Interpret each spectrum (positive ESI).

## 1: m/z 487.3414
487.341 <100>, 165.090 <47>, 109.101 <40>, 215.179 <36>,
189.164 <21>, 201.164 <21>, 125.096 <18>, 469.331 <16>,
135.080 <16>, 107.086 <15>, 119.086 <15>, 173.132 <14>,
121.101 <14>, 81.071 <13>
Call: The ion is C30H47O5+. RT = 5.0 min

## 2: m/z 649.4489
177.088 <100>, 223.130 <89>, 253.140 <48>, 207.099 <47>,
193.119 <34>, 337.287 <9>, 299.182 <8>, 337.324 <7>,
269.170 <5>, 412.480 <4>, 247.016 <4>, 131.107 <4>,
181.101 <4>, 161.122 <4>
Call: No annotation. RT = 7.3 min

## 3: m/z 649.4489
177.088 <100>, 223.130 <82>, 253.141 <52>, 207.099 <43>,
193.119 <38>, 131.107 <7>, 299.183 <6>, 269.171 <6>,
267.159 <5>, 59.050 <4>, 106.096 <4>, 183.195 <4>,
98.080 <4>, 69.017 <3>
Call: No confident match or formula. RT = 7.3 min

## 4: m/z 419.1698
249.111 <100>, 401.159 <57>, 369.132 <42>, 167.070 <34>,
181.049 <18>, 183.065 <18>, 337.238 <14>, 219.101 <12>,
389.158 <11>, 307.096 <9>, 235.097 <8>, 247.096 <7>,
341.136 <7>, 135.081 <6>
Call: The ion is C22H27O8+. RT = 4.9 min.
Possible structures for C22H26O8 [M+H]+ (probability): syringaresinol, COc1cc(C2OCC3C(c4cc(OC)c(O)c(OC)c4)OCC23)cc(OC)c1O, p=0.30 | COc1cc2c(c(OC)c1O)C1c3c(cc(OC)c(O)c3OC)OCC(C2)C1CO, p=0.07 | COc1cc2c(c(OC)c1O)OCC1Cc3cc(OC)c(O)c(OC)c3C2C1CO, p=0.04 | other, p=0.59

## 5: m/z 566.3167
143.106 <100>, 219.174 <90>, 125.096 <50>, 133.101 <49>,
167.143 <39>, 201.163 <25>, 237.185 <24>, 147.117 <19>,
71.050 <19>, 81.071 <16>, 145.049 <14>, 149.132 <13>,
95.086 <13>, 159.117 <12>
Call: Ion C26H48NO12+, likely [M+NH4]+ of C26H44O12; structure open. RT = 4.7 min

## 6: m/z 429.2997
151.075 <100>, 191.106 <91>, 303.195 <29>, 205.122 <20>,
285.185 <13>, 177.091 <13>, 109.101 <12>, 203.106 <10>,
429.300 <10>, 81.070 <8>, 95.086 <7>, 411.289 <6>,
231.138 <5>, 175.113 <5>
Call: The ion is C27H41O4+. Likely class: Prenol lipids. RT = 5.3 min.
Possible structures for C27H40O4 [M+H]+ (probability): Sargachromanol H, CC(=CCCC1(C)CCc2cc(O)cc(C)c2O1)CC=CC(C)C(=O)C(O)CC(C)C, p=0.10 | CCOC(=O)CCC(C)=CCCC(C)=CCCC1(C)CCc2cc(O)c(C)c(C)c2O1 (in silico), p=0.06 | other, p=0.84

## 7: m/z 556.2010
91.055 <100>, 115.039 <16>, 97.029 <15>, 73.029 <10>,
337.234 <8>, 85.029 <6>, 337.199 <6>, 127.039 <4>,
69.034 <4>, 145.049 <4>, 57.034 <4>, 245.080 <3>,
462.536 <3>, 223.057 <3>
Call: Ion C25H34NO13+, likely [M+NH4]+ of C25H30O13; structure open. RT = 4.8 min.
Possible structures for C25H30O13 [M+NH4]+ (probability): O=C(OCc1ccccc1)c1cc(O)ccc1OC1OC(COC2OCC(O)C(O)C2O)C(O)C(O)C1O (in silico), p=0.08 | O=C(OCc1ccccc1)c1c(O)cccc1OC1OC(COC2OCC(O)C(O)C2O)C(O)C(O)C1O (in silico), p=0.05 | O=C(OCc1ccccc1)c1ccc(OC2OC(COC3OCC(O)C(O)C3O)C(O)C(O)C2O)cc1O, p=0.04 | other, p=0.83

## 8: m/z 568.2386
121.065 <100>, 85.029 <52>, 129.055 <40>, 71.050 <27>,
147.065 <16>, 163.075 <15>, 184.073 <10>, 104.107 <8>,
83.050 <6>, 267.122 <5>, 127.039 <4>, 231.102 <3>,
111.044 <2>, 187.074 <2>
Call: Ion C27H38NO12+, likely [M+NH4]+ of C27H34O12; structure open. Likely class: Organooxygen compounds. RT = 5.5 min

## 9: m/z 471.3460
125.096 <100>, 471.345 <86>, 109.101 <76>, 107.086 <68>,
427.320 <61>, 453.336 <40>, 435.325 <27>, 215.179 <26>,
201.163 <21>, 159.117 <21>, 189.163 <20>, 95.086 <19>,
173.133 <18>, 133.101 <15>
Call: The ion is C30H47O4+. RT = 5.2 min

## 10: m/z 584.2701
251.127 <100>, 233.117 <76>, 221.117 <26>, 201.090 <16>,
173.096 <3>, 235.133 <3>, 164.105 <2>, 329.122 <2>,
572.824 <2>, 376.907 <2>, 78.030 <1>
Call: Ion C28H42NO12+, likely [M+NH4]+ of C28H38O12; structure open. RT = 5.0 min

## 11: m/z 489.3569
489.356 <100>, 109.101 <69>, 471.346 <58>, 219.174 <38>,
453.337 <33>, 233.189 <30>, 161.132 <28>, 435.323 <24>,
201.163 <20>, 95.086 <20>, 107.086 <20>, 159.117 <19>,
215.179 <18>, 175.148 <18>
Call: The ion is C30H49O5+. RT = 5.2 min

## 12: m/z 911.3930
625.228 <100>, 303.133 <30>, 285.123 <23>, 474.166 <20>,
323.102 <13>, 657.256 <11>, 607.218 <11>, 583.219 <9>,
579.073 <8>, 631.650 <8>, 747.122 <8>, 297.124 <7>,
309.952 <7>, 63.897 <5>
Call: Unassigned. RT = 5.5 min

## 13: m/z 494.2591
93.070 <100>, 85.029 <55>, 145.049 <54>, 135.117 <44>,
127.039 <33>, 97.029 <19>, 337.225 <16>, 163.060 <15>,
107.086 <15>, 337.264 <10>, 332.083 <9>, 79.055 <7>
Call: Ion C22H40NO11+, likely [M+NH4]+ of C22H36O11; structure open. Likely class: Prenol lipids. RT = 5.0 min

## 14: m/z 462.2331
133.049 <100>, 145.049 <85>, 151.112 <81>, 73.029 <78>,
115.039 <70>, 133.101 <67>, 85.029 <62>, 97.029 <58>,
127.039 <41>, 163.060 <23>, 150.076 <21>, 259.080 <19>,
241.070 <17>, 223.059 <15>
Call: The ion is C21H36NO10+. RT = 5.2 min

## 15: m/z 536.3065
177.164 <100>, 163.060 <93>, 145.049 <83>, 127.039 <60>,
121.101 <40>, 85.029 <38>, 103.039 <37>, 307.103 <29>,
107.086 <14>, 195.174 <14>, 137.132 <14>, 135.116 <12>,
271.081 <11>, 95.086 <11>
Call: Ion C25H46NO11+, likely [M+NH4]+ of C25H42O11; structure open. RT = 5.0 min

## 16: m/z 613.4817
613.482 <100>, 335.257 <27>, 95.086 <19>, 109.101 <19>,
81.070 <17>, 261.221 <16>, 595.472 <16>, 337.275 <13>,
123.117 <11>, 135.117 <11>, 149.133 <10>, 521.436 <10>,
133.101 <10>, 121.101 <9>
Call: Ion C39H65O5+, likely [M+H]+ of C39H64O5; structure open. Likely class: Glycerolipids. RT = 7.8 min

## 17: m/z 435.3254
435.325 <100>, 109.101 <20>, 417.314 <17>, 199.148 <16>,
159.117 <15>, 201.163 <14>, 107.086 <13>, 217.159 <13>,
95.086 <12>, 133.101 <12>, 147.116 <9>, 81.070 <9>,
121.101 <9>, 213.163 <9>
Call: The ion is C30H43O2+. May be an in-source fragment of scan 11. RT = 5.2 min

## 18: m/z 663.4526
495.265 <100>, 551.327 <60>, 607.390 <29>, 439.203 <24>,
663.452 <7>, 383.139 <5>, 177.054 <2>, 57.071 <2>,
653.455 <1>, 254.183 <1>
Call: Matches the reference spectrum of Tris(2,4-di-tert-butylphenyl)phosphate. Formula C42H63O4P, ion [M+H]+, structure CC(C)(C)c1ccc(OP(=O)(Oc2ccc(C(C)(C)C)cc2C(C)(C)C)Oc2ccc(C(C)(C)C)cc2C(C)(C)C)c(C(C)(C)C)c1. Belongs to Organic acids and derivatives > Organic phosphoric acids and derivatives. RT = 7.9 min

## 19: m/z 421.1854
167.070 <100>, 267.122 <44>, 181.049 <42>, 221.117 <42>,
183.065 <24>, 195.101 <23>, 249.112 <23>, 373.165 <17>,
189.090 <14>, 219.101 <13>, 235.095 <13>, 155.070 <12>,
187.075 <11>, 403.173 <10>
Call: Ion C22H29O8+, likely [M+H]+ of C22H28O8; structure open. RT = 4.9 min.
Possible structures for C22H28O8 [M+H]+ (probability): COc1cc(C2OC(c3cc(OC)c(O)c(OC)c3)C(CO)C2C)cc(OC)c1O (in silico), p=0.14 | COc1cc(C2OC(c3cc(OC)c(O)c(OC)c3)C(C)(O)C2C)cc(OC)c1O (in silico), p=0.08 | other, p=0.78

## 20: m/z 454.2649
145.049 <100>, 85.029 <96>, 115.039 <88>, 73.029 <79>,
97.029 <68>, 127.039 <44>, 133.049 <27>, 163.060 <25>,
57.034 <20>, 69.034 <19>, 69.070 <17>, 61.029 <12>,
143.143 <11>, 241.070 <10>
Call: Ion C20H40NO10+, likely [M+NH4]+ of C20H36O10; structure open. Likely class: Fatty Acyls. RT = 5.6 min

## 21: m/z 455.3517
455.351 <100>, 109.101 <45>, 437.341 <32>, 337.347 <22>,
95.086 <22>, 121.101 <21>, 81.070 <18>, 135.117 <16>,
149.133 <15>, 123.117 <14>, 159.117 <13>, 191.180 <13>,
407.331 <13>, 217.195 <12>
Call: The ion is C30H47O3+. RT = 6.4 min

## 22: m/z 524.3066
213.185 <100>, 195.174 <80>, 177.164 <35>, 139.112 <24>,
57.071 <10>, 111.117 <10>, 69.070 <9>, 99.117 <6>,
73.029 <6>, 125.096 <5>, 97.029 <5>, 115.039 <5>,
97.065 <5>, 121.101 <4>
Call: Ion C24H46NO11+, likely [M+NH4]+ of C24H42O11; structure open. RT = 4.7 min

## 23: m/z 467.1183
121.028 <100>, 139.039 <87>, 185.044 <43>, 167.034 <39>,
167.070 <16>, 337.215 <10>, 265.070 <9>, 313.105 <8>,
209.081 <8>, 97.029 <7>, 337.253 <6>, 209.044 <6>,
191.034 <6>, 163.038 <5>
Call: Ion C21H23O12+, likely [M+H]+ of C21H22O12; structure open. RT = 4.9 min

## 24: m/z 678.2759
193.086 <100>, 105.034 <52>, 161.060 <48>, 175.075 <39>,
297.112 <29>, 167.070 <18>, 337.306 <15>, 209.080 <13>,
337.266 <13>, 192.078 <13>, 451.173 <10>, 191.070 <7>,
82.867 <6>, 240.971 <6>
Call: No confident match or formula. RT = 5.9 min

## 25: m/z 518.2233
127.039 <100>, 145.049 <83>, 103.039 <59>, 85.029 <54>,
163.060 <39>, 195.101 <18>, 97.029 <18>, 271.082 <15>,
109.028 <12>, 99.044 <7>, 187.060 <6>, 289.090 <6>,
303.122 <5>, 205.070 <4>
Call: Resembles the [M+NH4]+ spectrum of 2-(hydroxymethyl)-6-[[3,4,5-trihydroxy-6-(4-prop-2-enylphenoxy)oxan-2-yl]methoxy]oxane-3,4,5-triol (C=CCc1ccc(OC2OC(COC3OC(CO)C(O)C(O)C3O)C(O)C(O)C2O)cc1, m/z 476.2126); the precursor differs by +C2H2O. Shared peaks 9, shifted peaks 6. Formula C23H32O12, [M+NH4]+. The link is tentative. RT = 5.3 min

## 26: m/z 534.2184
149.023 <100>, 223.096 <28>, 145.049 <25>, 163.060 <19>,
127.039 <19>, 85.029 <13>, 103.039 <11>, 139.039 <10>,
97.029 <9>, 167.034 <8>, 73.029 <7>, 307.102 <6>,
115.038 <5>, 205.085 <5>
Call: Ion C23H36NO13+, likely [M+NH4]+ of C23H32O13; structure open. RT = 5.2 min

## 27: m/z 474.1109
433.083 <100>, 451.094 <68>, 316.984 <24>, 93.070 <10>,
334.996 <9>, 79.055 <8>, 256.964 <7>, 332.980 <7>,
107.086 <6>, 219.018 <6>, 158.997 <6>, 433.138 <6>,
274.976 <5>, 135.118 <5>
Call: Unknown. RT = 5.7 min

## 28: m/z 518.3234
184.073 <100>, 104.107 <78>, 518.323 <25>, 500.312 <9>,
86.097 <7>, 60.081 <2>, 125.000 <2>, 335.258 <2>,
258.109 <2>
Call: LPC 18:3, C26H48NO7P, [M+H]+; lysophosphatidylcholine by its class-specific fragments. RT = 7.6 min

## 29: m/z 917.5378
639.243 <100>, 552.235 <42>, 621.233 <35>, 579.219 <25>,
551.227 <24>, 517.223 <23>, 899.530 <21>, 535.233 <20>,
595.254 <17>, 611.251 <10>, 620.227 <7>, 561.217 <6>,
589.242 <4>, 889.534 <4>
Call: Not annotated. RT = 7.8 min

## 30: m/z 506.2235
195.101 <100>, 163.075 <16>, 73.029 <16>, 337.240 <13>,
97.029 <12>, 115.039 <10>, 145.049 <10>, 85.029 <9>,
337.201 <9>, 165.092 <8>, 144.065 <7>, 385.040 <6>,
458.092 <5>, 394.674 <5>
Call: Ion C22H36NO12+, likely [M+NH4]+ of C22H32O12; structure open. RT = 4.9 min

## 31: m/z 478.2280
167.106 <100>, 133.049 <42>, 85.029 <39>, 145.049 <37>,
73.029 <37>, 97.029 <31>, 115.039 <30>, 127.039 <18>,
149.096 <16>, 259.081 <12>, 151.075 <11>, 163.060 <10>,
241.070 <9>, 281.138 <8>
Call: Ion C21H36NO11+, likely [M+NH4]+ of C21H32O11; structure open. RT = 5.0 min.
Possible structures for C21H32O11 [M+NH4]+ (probability): C=C(C)C1CC=C(C(=O)OC2OC(COC3OCC(O)C(O)C3O)C(O)C(O)C2O)CC1, p=0.05 | CC1(C)C2CC=C(C(=O)OC3OC(COC4OCC(O)C(O)C4O)C(O)C(O)C3O)C1C2, p=0.05 | other, p=0.90

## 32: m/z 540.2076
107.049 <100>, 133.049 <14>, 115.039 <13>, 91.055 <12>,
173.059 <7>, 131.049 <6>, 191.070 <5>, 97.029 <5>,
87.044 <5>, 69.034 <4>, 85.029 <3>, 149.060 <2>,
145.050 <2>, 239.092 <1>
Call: Ion C25H34NO12+, likely [M+NH4]+ of C25H30O12; structure open. Likely class: Benzene and substituted derivatives. RT = 5.5 min.
Possible structures for C25H30O12 [M+NH4]+ (probability): O=C(OCc1ccccc1OC1OC(COC2OCC(O)(CO)C2O)C(O)C(O)C1O)c1ccccc1 (in silico), p=0.12 | other, p=0.88

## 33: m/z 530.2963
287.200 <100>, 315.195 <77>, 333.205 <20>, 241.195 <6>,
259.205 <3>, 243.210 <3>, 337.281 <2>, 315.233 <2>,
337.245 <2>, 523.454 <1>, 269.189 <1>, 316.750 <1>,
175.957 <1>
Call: Ion C26H44NO10+, likely [M+NH4]+ of C26H40O10; structure open. RT = 5.5 min

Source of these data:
Sample origin: Cunonia capensis
Acquired on: Orbitrap Fusion
This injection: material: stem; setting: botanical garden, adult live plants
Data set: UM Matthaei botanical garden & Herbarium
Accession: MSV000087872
